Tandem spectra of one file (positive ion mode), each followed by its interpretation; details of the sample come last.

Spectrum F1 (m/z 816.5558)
816.5548  462 (C45H80NNaO8P+ precursor) / 757.4850  571 / 633.4845  822 / 611.4986  65 / 184.0733  308 / 168.0784  284 / 146.9818  999 (C2H5NaO4P+) / 131.0855  49 (C10H11+) / 125.0000  40 / 95.0855  63 (C7H11+) / 91.0542  46 (C7H7+) / 86.0966  603 (C5H12N+) / 85.1014  57 / 81.0701  59 (C6H9+)
Assignment: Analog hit: PC 36:4 | [M+Na]+ | delta +12.0000 | +C. (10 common, 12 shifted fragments) Likely C45H80NO8P, observed as [M+Na]+. The scaffold is a hypothesis. It comes off at 8.0 min.

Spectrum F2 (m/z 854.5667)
854.5668  326 (C48H82NNaO8P+ precursor) / 795.4933  504 (C45H73NaO8P+) / 671.5013  999 / 649.5197  92 / 513.2358  36 / 184.0735  75 / 146.9818  832 (C2H5NaO4P+) / 105.0699  41 (C8H9+) / 95.0856  69 (C7H11+) / 93.0699  43 (C7H9+) / 91.0544  73 (C7H7+) / 86.0966  543 (C5H12N+) / 81.0701  64 (C6H9+) / 79.0545  56 (C6H7+)
Assignment: C48H82NNaO8P+; most likely C48H82NO8P as [M+Na]+. No structure assigned. Class: Glycerophospholipids. Confidence 0.94. It comes off at 8.3 min.

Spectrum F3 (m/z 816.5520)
816.5518  431 (C45H80NNaO8P+ precursor) / 757.4787  582 (C42H71NaO8P+) / 633.4852  999 / 611.5043  45 / 487.2227  49 (C25H37NaO6P+) / 327.2889  56 (C20H39O3+) / 184.0734  244 / 146.9817  991 (C2H5NaO4P+) / 119.0854  40 (C9H11+) / 95.0855  89 (C7H11+) / 91.0543  60 (C7H7+) / 86.0965  597 (C5H12N+) / 85.1012  65 (C6H13+) / 81.0701  64 (C6H9+)
Assignment: C45H80NNaO8P+; most likely C45H80NO8P as [M+Na]+. No structure assigned. Class: Glycerophospholipids. Confidence 0.90. It comes off at 8.5 min.

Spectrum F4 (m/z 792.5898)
186.0776  70 / 185.0768  198 / 184.0732  999 (C5H15NO4P+) / 124.9998  53 (C2H6O4P+) / 104.1070  13 / 87.0997  21 / 86.0965  108 (C5H12N+)
Assignment: Level 3: PC O-38:6 | C46H82NO7P | [M+H]+. It comes off at 8.8 min.

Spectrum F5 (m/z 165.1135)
165.1137  999 (C8H13N4+ precursor) / 148.0869  623 (C8H10N3+) / 124.0868  216 (C6H10N3+) / 123.0916  25 / 107.0604  211 (C6H7N2+) / 83.0605  495 (C4H7N2+)
Assignment: Composition C8H13N4+; not identified further. Confidence 1.00. It comes off at 9.0 min.

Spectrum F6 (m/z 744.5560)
685.4763  88 (C38H70O8P+) / 561.4843  144 / 447.7524  20 / 398.6684  23 / 362.6523  20 / 280.9852  22 / 196.0734  86 (C6H15NO4P+) / 185.0764  67 / 184.0732  999 (C5H15NO4P+) / 162.9554  36 / 146.9815  38 / 124.9996  66 (C2H6O4P+) / 98.0965  37 / 86.0965  174 (C5H12N+)
Assignment: C41H79NO8P+; most likely C41H78NO8P as [M+H]+. No structure assigned. Confidence 0.95. It comes off at 9.1 min.

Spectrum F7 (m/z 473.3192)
473.3196  102 (C29H46O3P+ precursor) / 462.4423  37 / 442.4661  37 / 417.2546  385 (C25H38O3P+) / 361.1926  999 (C21H30O3P+) / 305.1302  525 (C17H22O3P+) / 249.0676  277 (C13H14O3P+) / 136.9204  36
Assignment: C29H46O3P+; most likely C29H45O3P as [M+H]+. No structure assigned. Class: Benzene and substituted derivatives. Confidence 0.92. It comes off at 9.1 min.
Ranked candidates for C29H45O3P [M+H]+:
- CC(C)(C)c1ccc(OP(C)(=O)Oc2ccc(C(C)(C)C)cc2C(C)(C)C)c(C(C)(C)C)c1 0.25
- bis(2,4-ditert-butylphenyl) methyl phosphite, COP(Oc1ccc(C(C)(C)C)cc1C(C)(C)C)Oc1ccc(C(C)(C)C)cc1C(C)(C)C 0.14
- Cc1cc(C(C)(C)C)c(OP(O)Oc2ccc(C(C)(C)C)cc2C(C)(C)C)c(C(C)(C)C)c1 0.11
- something else 0.50

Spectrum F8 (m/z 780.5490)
780.5510  432 (C42H80NNaO8P+ precursor) / 721.4775  378 (C39H71NaO8P+) / 597.4851  560 / 575.5039  175 / 185.0774  36 / 184.0733  692 / 146.9818  999 (C2H5NaO4P+) / 124.9998  35 / 121.1012  43 (C9H13+) / 97.1013  38 / 95.0855  79 (C7H11+) / 86.0965  452 (C5H12N+) / 83.0857  51 (C6H11+) / 81.0700  65 (C6H9+)
Assignment: C42H80NNaO8P+; most likely C42H80NO8P as [M+Na]+. No structure assigned. Confidence 0.98. It comes off at 9.6 min.

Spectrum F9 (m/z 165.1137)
165.1135  999 (C8H13N4+ precursor) / 148.0868  621 (C8H10N3+) / 147.0915  13 / 124.0869  256 (C6H10N3+) / 124.0506  10 / 123.0916  34 (C7H11N2+) / 107.0604  235 (C6H7N2+) / 103.0493  9 / 100.0495  8 / 87.0725  9 / 83.0605  532 (C4H7N2+) / 77.0488  9
Assignment: Composition C8H13N4+; not identified further. Confidence 1.00. It comes off at 9.9 min.

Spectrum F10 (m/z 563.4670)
522.5961  42 / 507.4014  31 / 366.3559  16 / 293.1744  123 (C17H25O4+) / 265.1796  17 / 237.1121  908 (C13H17O4+) / 219.1011  49 (C13H15O3+) / 209.1171  999 (C12H17O3+) / 191.1068  72 (C12H15O2+) / 181.1221  30 / 181.0493  85 (C9H9O4+) / 163.0385  27 / 153.0544  81 (C8H9O3+) / 111.0438  37
Assignment: C35H63O5+; most likely C35H62O5 as [M+H]+. No structure assigned. Confidence 0.97. It comes off at 11.5 min.

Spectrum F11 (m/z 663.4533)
607.3912  420 (C38H56O4P+) / 551.3307  514 (C34H48O4P+) / 501.3689  68 / 495.2651  999 (C30H40O4P+) / 439.2037  576 (C26H32O4P+) / 383.1405  369 (C22H24O4P+) / 327.0788  130 / 317.9971  61 / 251.8714  71 / 86.0112  64 / 85.9924  54
Assignment: C42H63O4P, seen as [M+H]+. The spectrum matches Tris(2,4-di-tert-butylphenyl)phosphate, CC(C)(C)c1ccc(OP(=O)(Oc2ccc(C(C)(C)C)cc2C(C)(C)C)Oc2ccc(C(C)(C)C)cc2C(C)(C)C)c(C(C)(C)C)c1 (MSI level 2). It comes off at 11.8 min.

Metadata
Organism: Tunicata
Instrument: Q Exactive
Preparation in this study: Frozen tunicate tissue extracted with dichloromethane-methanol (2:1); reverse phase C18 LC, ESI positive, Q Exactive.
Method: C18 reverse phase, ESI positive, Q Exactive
Material: tunicate tissue
Extract: dichloromethane-methanol (2:1)
Strain: Didemnum sp - Orange
Dataset: IIN OSU South African Tunicate samples curated
Accession: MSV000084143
